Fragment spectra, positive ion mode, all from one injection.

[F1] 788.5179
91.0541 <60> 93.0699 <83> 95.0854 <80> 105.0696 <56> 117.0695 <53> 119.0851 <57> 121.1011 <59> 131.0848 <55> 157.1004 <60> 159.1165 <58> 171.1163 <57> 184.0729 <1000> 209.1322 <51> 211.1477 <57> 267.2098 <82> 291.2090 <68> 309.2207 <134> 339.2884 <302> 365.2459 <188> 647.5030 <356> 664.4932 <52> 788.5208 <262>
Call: Ion formula C45H75NO8P+; adduct and structure open. Likely class: Glycerophospholipids. Elutes at 36.8 min.
Peak formulas, by exact mass: m/z 788.5208 C45H75NO8P+ precursor; m/z 647.5030 C43H67O4+; m/z 339.2884 C21H39O3+; m/z 309.2207 C22H29O+; m/z 267.2098 C20H27+; m/z 211.1477 C16H19+; m/z 209.1322 C16H17+; m/z 184.0729 C5H15NO4P+; m/z 171.1163 C13H15+; m/z 159.1165 C12H15+; m/z 157.1004 C12H13+; m/z 131.0848 C10H11+; m/z 121.1011 C9H13+; m/z 119.0851 C9H11+; m/z 117.0695 C9H9+; m/z 105.0696 C8H9+; m/z 95.0854 C7H11+; m/z 93.0699 C7H9+; m/z 91.0541 C7H7+

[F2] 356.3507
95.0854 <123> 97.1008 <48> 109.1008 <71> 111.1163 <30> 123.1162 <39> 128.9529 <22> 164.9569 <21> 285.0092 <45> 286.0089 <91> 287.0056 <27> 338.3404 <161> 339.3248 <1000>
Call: [M+H]+ of C22H45NO2: Arachidoyl Ethanolamide, CCCCCCCCCCCCCCCCCCCC(=O)NCCO, or an isomer much like it. Likely class: Organonitrogen compounds. Elutes at 34.9 min.
Peak formulas, by exact mass: m/z 339.3248 C22H43O2+ (NH3 lost); m/z 338.3404 C22H44NO+ (H2O lost); m/z 109.1008 C8H13+; m/z 97.1008 C7H13+; m/z 95.0854 C7H11+
Chance of each structure for C22H45NO2 [M+H]+: Arachidoyl Ethanolamide, CCCCCCCCCCCCCCCCCCCC(=O)NCCO 0.49; N-(3-hydroxypropyl)nonadecanamide, CCCCCCCCCCCCCCCCCCC(=O)NCCCO 0.08; N-(2-hydroxyethyl)-3,7,11,15-tetramethylhexadecanamide, CC(C)CCCC(C)CCCC(C)CCCC(C)CC(=O)NCCO 0.04; not listed 0.39

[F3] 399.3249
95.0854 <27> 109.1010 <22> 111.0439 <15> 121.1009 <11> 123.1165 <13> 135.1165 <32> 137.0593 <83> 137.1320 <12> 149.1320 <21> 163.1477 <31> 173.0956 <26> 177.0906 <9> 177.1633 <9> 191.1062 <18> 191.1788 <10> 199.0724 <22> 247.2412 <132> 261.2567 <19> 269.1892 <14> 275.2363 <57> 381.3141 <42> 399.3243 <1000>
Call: Ion formula C27H43O2+; adduct and structure open. Likely class: Steroids and steroid derivatives. Elutes at 32.8 min.
Peak formulas, by exact mass: m/z 399.3243 C27H43O2+ precursor; m/z 381.3141 C27H41O+ (H2O lost); m/z 275.2363 C19H31O+; m/z 269.1892 C19H25O+; m/z 261.2567 C19H33+; m/z 247.2412 C18H31+; m/z 191.1788 C14H23+; m/z 191.1062 C12H15O2+; m/z 177.1633 C13H21+; m/z 177.0906 C11H13O2+; m/z 173.0956 C12H13O+; m/z 163.1477 C12H19+; m/z 149.1320 C11H17+; m/z 137.1320 C10H17+; m/z 137.0593 C8H9O2+; m/z 135.1165 C10H15+; m/z 123.1165 C9H15+; m/z 121.1009 C9H13+; m/z 111.0439 C6H7O2+; m/z 109.1010 C8H13+; m/z 95.0854 C7H11+
Chance of each structure for C27H42O2 [M+H]+: CC(C)CCCC(C)C1CCC2C3CCC4=CC(=O)C(O)=CC4(C)C3CCC12C 0.09; Cholest-4-ene-3,6-dione, (8x,9x,14x)-, CC(C)CCCC(C)C1CCC2C3CC(=O)C4=CC(=O)CCC4(C)C3CCC12C 0.05; CC(CCCC(C)(C)O)C1CCC2C3CC=C4CC(=O)C=CC4(C)C3CCC12C 0.04; CC(C)CCCC(C)C1CCC2C3CCC45OC4C(=O)C=CC5(C)C3CCC12C 0.04; CC(C)CCCC(C)C1CCC2C3CCC4=CC(=O)CC(=O)C4(C)C3CCC12C (in silico) 0.03; not listed 0.75

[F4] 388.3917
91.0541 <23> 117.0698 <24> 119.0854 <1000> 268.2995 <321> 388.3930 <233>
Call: Ion formula C27H50N+; adduct and structure open. Likely class: Benzene and substituted derivatives. Elutes at 22.0 min.
Peak formulas, by exact mass: m/z 388.3930 C27H50N+ precursor; m/z 268.2995 C18H38N+; m/z 119.0854 C9H11+

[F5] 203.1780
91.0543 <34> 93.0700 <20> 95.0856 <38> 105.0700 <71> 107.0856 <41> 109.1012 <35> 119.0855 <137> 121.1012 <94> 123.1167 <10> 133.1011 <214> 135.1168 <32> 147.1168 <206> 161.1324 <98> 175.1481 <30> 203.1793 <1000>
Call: Ion formula C15H23+; adduct and structure open. Elutes at 20.9 min.
Peak formulas, by exact mass: m/z 203.1793 C15H23+ precursor; m/z 175.1481 C13H19+ (C2H4 lost); m/z 161.1324 C12H17+ (C3H6 lost); m/z 147.1168 C11H15+ (C4H8 lost); m/z 135.1168 C10H15+ (C5H8 lost); m/z 133.1011 C10H13+ (C5H10 lost); m/z 123.1167 C9H15+ (C6H8 lost); m/z 121.1012 C9H13+ (C6H10 lost); m/z 119.0855 C9H11+ (C6H12 lost); m/z 109.1012 C8H13+ (C7H10 lost); m/z 107.0856 C8H11+ (C7H12 lost); m/z 105.0700 C8H9+ (C7H14 lost); m/z 95.0856 C7H11+; m/z 93.0700 C7H9+; m/z 91.0543 C7H7+

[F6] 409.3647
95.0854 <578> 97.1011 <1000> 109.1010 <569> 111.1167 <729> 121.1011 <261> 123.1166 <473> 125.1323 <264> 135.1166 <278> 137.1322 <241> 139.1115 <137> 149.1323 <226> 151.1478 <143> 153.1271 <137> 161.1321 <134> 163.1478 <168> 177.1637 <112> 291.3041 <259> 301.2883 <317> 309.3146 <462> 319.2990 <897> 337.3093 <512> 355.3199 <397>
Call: Ion formula C26H49O3+; adduct and structure open. Elutes at 28.9 min.
Peak formulas, by exact mass: m/z 355.3199 C22H43O3+ (C4H6 lost); m/z 337.3093 C22H41O2+ (C4H8O lost); m/z 319.2990 C22H39O+ (C4H10O2 lost); m/z 309.3146 C21H41O+; m/z 291.3041 C21H39+; m/z 177.1637 C13H21+; m/z 163.1478 C12H19+; m/z 161.1321 C12H17+; m/z 153.1271 C10H17O+; m/z 151.1478 C11H19+; m/z 149.1323 C11H17+; m/z 139.1115 C9H15O+; m/z 137.1322 C10H17+; m/z 135.1166 C10H15+; m/z 125.1323 C9H17+; m/z 123.1166 C9H15+; m/z 121.1011 C9H13+; m/z 111.1167 C8H15+; m/z 109.1010 C8H13+; m/z 97.1011 C7H13+; m/z 95.0854 C7H11+

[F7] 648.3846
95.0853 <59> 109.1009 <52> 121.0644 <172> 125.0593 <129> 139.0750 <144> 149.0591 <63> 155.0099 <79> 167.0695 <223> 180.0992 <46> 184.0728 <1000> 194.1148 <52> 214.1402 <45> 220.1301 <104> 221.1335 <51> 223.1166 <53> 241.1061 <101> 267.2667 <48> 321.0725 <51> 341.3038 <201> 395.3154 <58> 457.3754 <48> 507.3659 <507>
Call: Ion formula C32H59NO10P+; adduct and structure open. Likely class: Glycerophospholipids. Elutes at 23.5 min.
Peak formulas, by exact mass: m/z 507.3659 C30H51O6+; m/z 395.3154 C24H43O4+; m/z 341.3038 C21H41O3+; m/z 321.0725 C12H18O8P+; m/z 267.2667 C18H35O+; m/z 241.1061 C12H17O5+; m/z 223.1166 C9H19O6+; m/z 184.0728 C5H15NO4P+; m/z 167.0695 C9H11O3+; m/z 155.0099 C3H8O5P+; m/z 149.0591 C9H9O2+; m/z 139.0750 C8H11O2+; m/z 125.0593 C7H9O2+; m/z 121.0644 C8H9O+; m/z 109.1009 C8H13+; m/z 95.0853 C7H11+

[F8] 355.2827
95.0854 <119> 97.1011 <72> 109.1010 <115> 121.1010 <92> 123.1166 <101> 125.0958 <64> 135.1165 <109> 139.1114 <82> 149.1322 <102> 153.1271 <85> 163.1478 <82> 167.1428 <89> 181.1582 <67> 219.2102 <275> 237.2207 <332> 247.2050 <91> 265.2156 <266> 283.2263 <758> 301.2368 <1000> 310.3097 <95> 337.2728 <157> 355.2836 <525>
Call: Ion formula C21H39O4+; adduct and structure open. Elutes at 27.9 min.
Peak formulas, by exact mass: m/z 355.2836 C21H39O4+ precursor; m/z 337.2728 C21H37O3+ (H2O lost); m/z 301.2368 C17H33O4+ (C4H6 lost); m/z 283.2263 C17H31O3+ (C4H8O lost); m/z 265.2156 C17H29O2+ (C4H10O2 lost); m/z 237.2207 C16H29O+; m/z 219.2102 C16H27+; m/z 181.1582 C12H21O+; m/z 167.1428 C11H19O+; m/z 163.1478 C12H19+; m/z 153.1271 C10H17O+; m/z 149.1322 C11H17+; m/z 139.1114 C9H15O+; m/z 135.1165 C10H15+; m/z 125.0958 C8H13O+; m/z 123.1166 C9H15+; m/z 121.1010 C9H13+; m/z 109.1010 C8H13+; m/z 97.1011 C7H13+; m/z 95.0854 C7H11+
Chance of each structure for C21H38O4 [M+H]+: 1,6-dioxacyclotricosane-7,23-dione, O=C1CCCCCCCCCCCCCCCC(=O)OCCCCO1 0.25; not listed 0.75

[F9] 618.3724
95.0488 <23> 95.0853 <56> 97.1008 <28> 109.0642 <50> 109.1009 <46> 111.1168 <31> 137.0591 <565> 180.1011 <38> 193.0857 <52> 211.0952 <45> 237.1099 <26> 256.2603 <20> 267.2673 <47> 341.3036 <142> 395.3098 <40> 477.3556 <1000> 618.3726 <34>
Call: Ion formula C31H57NO9P+; adduct and structure open. Likely class: Glycerophospholipids. Elutes at 23.5 min.
Peak formulas, by exact mass: m/z 618.3726 C31H57NO9P+ precursor; m/z 477.3556 C29H49O5+; m/z 341.3036 C21H41O3+; m/z 267.2673 C18H35O+; m/z 211.0952 C11H15O4+; m/z 193.0857 C11H13O3+; m/z 137.0591 C8H9O2+; m/z 109.1009 C8H13+; m/z 109.0642 C7H9O+; m/z 95.0853 C7H11+

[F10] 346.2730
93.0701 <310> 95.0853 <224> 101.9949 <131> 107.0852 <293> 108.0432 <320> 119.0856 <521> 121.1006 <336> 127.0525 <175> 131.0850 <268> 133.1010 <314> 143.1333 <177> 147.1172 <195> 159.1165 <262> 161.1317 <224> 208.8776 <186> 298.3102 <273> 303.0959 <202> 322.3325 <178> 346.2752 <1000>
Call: Ion formula C22H36NO2+; adduct and structure open. Elutes at 20.5 min.
Peak formulas, by exact mass: m/z 346.2752 C22H36NO2+ precursor; m/z 161.1317 C12H17+; m/z 159.1165 C12H15+; m/z 147.1172 C11H15+; m/z 133.1010 C10H13+; m/z 131.0850 C10H11+; m/z 121.1006 C9H13+; m/z 119.0856 C9H11+; m/z 108.0432 C6H6NO+; m/z 107.0852 C8H11+; m/z 95.0853 C7H11+; m/z 93.0701 C7H9+

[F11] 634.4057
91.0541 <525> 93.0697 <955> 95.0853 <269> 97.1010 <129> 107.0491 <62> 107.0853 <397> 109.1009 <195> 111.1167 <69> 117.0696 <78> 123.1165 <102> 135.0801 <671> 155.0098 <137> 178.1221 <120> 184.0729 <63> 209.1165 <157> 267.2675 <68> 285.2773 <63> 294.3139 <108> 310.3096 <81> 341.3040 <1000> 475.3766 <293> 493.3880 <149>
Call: Ion formula C32H61NO9P+; adduct and structure open. Likely class: Glycerophospholipids. Elutes at 25.7 min.
Peak formulas, by exact mass: m/z 493.3880 C30H53O5+; m/z 475.3766 C30H51O4+; m/z 341.3040 C21H41O3+; m/z 310.3096 C20H40NO+; m/z 294.3139 C20H40N+; m/z 285.2773 C18H37O2+; m/z 267.2675 C18H35O+; m/z 209.1165 C12H17O3+; m/z 184.0729 C5H15NO4P+; m/z 178.1221 C11H16NO+; m/z 155.0098 C3H8O5P+; m/z 135.0801 C9H11O+; m/z 123.1165 C9H15+; m/z 117.0696 C9H9+; m/z 111.1167 C8H15+; m/z 109.1009 C8H13+; m/z 107.0853 C8H11+; m/z 107.0491 C7H7O+; m/z 97.1010 C7H13+; m/z 95.0853 C7H11+; m/z 93.0697 C7H9+; m/z 91.0541 C7H7+

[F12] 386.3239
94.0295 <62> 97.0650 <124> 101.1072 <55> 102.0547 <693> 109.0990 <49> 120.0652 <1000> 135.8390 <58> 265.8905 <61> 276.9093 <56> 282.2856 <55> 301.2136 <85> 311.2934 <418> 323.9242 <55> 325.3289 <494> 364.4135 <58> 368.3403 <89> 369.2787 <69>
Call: Ion formula C22H44NO4+; adduct and structure open. Elutes at 25.2 min.
Peak formulas, by exact mass: m/z 311.2934 C20H39O2+ (C2H5NO2 lost); m/z 120.0652 C4H10NO3+; m/z 102.0547 C4H8NO2+; m/z 97.0650 C6H9O+; m/z 94.0295 C5H4NO+

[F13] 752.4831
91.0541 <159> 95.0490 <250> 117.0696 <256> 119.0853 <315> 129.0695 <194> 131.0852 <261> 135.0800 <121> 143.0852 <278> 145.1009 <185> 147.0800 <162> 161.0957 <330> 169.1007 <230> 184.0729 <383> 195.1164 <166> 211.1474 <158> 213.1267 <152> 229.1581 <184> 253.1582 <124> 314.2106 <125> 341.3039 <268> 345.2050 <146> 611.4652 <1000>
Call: Ion formula C41H71NO9P+; adduct and structure open. Likely class: Glycerophospholipids. Elutes at 34.6 min.
Peak formulas, by exact mass: m/z 611.4652 C39H63O5+; m/z 345.2050 C21H29O4+; m/z 341.3039 C21H41O3+; m/z 314.2106 C20H28NO2+; m/z 253.1582 C18H21O+; m/z 229.1581 C16H21O+; m/z 213.1267 C15H17O+; m/z 211.1474 C16H19+; m/z 195.1164 C15H15+; m/z 184.0729 C5H15NO4P+; m/z 169.1007 C13H13+; m/z 161.0957 C11H13O+; m/z 147.0800 C10H11O+; m/z 145.1009 C11H13+; m/z 143.0852 C11H11+; m/z 135.0800 C9H11O+; m/z 131.0852 C10H11+; m/z 129.0695 C10H9+; m/z 119.0853 C9H11+; m/z 117.0696 C9H9+; m/z 95.0490 C6H7O+; m/z 91.0541 C7H7+

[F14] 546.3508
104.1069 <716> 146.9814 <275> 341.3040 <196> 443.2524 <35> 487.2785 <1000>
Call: Lipid LPC 18:0 (C26H54NO7P, [M+Na]+), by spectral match. Compound class: lysophosphatidylcholine. Elutes at 22.8 min.
Peak formulas, by exact mass: m/z 487.2785 C23H45NaO7P+ (C3H9N lost); m/z 443.2524 C21H41NaO6P+; m/z 341.3040 C21H41O3+; m/z 146.9814 C2H5NaO4P+; m/z 104.1069 C5H14NO+

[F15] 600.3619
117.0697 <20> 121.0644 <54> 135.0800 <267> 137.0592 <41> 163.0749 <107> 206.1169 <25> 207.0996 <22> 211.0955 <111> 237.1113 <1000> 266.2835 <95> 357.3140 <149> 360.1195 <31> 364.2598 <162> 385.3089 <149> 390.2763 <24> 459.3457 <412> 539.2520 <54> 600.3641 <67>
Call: Lipid: PE 26:4 (C31H54NO8P, [M+H]+). Elutes at 21.7 min.
Peak formulas, by exact mass: m/z 600.3641 C31H55NO8P+ precursor; m/z 459.3457 C29H47O4+; m/z 385.3089 C26H41O2+; m/z 364.2598 C18H39NO4P+; m/z 357.3140 C25H41O+; m/z 266.2835 C18H36N+; m/z 237.1113 C13H17O4+; m/z 211.0955 C11H15O4+; m/z 163.0749 C10H11O2+; m/z 137.0592 C8H9O2+; m/z 135.0800 C9H11O+; m/z 121.0644 C8H9O+

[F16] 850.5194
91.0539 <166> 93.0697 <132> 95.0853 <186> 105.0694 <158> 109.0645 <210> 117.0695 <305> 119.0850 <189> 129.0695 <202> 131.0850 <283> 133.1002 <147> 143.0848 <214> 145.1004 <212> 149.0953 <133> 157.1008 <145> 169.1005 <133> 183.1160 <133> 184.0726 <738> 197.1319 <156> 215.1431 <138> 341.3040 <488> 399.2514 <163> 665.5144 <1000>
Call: Lipid PS 40:7;O (C46H76NO11P, [M+H]+); chains and positions are not fixed. Elutes at 33.9 min.
Peak formulas, by exact mass: m/z 665.5144 C43H69O5+; m/z 341.3040 C21H41O3+; m/z 215.1431 C15H19O+; m/z 197.1319 C15H17+; m/z 184.0726 C5H15NO4P+; m/z 183.1160 C14H15+; m/z 169.1005 C13H13+; m/z 157.1008 C12H13+; m/z 149.0953 C10H13O+; m/z 145.1004 C11H13+; m/z 143.0848 C11H11+; m/z 133.1002 C10H13+; m/z 131.0850 C10H11+; m/z 129.0695 C10H9+; m/z 119.0850 C9H11+; m/z 117.0695 C9H9+; m/z 109.0645 C7H9O+; m/z 105.0694 C8H9+; m/z 95.0853 C7H11+; m/z 93.0697 C7H9+; m/z 91.0539 C7H7+

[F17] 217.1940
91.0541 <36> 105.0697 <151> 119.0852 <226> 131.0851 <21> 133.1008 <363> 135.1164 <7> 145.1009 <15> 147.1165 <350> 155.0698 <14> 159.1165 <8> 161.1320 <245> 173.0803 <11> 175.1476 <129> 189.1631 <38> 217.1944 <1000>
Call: Ion formula C16H25+; adduct and structure open. Elutes at 21.1 min.
Peak formulas, by exact mass: m/z 217.1944 C16H25+ precursor; m/z 189.1631 C14H21+ (C2H4 lost); m/z 175.1476 C13H19+ (C3H6 lost); m/z 161.1320 C12H17+ (C4H8 lost); m/z 147.1165 C11H15+ (C5H10 lost); m/z 145.1009 C11H13+ (C5H12 lost); m/z 133.1008 C10H13+ (C6H12 lost); m/z 131.0851 C10H11+ (C6H14 lost); m/z 119.0852 C9H11+ (C7H14 lost); m/z 105.0697 C8H9+; m/z 91.0541 C7H7+

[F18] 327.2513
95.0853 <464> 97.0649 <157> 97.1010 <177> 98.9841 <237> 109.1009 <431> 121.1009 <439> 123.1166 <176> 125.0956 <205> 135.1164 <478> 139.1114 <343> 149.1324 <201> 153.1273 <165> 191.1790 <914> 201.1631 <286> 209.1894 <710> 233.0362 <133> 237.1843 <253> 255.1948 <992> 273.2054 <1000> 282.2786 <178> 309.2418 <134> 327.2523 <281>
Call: Ion C19H35O4+, likely [M+H]+ of C19H34O4; structure open. Elutes at 22.9 min.
Peak formulas, by exact mass: m/z 327.2523 C19H35O4+ precursor; m/z 309.2418 C19H33O3+ (H2O lost); m/z 273.2054 C15H29O4+ (C4H6 lost); m/z 255.1948 C15H27O3+ (C4H8O lost); m/z 237.1843 C15H25O2+ (C4H10O2 lost); m/z 209.1894 C14H25O+; m/z 191.1790 C14H23+; m/z 153.1273 C10H17O+; m/z 149.1324 C11H17+; m/z 139.1114 C9H15O+; m/z 135.1164 C10H15+; m/z 125.0956 C8H13O+; m/z 123.1166 C9H15+; m/z 121.1009 C9H13+; m/z 109.1009 C8H13+; m/z 97.1010 C7H13+; m/z 97.0649 C6H9O+; m/z 95.0853 C7H11+
Chance of each structure for C19H34O4 [M+H]+: 1,6-dioxacyclohenicosane-7,21-dione, O=C1CCCCCCCCCCCCCC(=O)OCCCCO1 0.48; not listed 0.52

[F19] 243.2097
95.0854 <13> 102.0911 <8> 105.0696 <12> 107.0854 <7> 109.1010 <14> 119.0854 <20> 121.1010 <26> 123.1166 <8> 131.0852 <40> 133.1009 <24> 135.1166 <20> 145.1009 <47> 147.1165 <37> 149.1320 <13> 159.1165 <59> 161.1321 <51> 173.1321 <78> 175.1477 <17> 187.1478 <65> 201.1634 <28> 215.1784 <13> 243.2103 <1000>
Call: Ion formula C18H27+; adduct and structure open. Elutes at 19.1 min.
Peak formulas, by exact mass: m/z 243.2103 C18H27+ precursor; m/z 215.1784 C16H23+ (C2H4 lost); m/z 201.1634 C15H21+ (C3H6 lost); m/z 187.1478 C14H19+ (C4H8 lost); m/z 175.1477 C13H19+ (C5H8 lost); m/z 173.1321 C13H17+ (C5H10 lost); m/z 161.1321 C12H17+ (C6H10 lost); m/z 159.1165 C12H15+ (C6H12 lost); m/z 149.1320 C11H17+ (C7H10 lost); m/z 147.1165 C11H15+ (C7H12 lost); m/z 145.1009 C11H13+ (C7H14 lost); m/z 135.1166 C10H15+; m/z 133.1009 C10H13+; m/z 131.0852 C10H11+; m/z 123.1166 C9H15+; m/z 121.1010 C9H13+; m/z 119.0854 C9H11+; m/z 109.1010 C8H13+; m/z 107.0854 C8H11+; m/z 105.0696 C8H9+; m/z 95.0854 C7H11+
Chance of each structure: CC(=CCO)C1=CC2=C(CCCC1)CCCC2(C)C as [M+H-H2O]+ 0.06; CC1=CCC2(O)C(C)(C)C3CC1C2(C)CC3=C(C)C as [M+H-H2O]+ 0.04; C=C1C=C2CCC3CCCC2(C3C)C2C1C2(C)C as [M+H]+ 0.03; not listed 0.87

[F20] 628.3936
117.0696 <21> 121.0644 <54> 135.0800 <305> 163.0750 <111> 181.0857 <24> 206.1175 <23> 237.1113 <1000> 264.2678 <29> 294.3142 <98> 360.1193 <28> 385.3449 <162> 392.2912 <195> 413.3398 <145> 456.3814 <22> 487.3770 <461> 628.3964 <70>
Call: PE 28:4, C33H58NO8P, [M+H]+; phosphatidylethanolamine by its class-specific fragments. Only the total of carbons and double bonds is known. Elutes at 25.9 min.
Peak formulas, by exact mass: m/z 628.3964 C33H59NO8P+ precursor; m/z 487.3770 C31H51O4+; m/z 413.3398 C28H45O2+; m/z 392.2912 C20H43NO4P+; m/z 385.3449 C27H45O+; m/z 294.3142 C20H40N+; m/z 237.1113 C13H17O4+; m/z 163.0750 C10H11O2+; m/z 135.0800 C9H11O+; m/z 121.0644 C8H9O+

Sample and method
Species: Mus musculus
Instrument: LTQ Orbitrap Velos
Study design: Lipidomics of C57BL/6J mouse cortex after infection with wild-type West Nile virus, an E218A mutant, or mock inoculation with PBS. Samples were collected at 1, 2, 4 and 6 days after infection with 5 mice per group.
Time: 1 days
Extract: MPLEx chloroform/methanol, lipid phase
Material: brain cortex
Strain: C57BL/6J
Method: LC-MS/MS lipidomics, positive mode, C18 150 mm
Treatment: West Nile virus E218A mutant
Data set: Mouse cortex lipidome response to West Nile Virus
Tags: omics, lipidomics, WNV
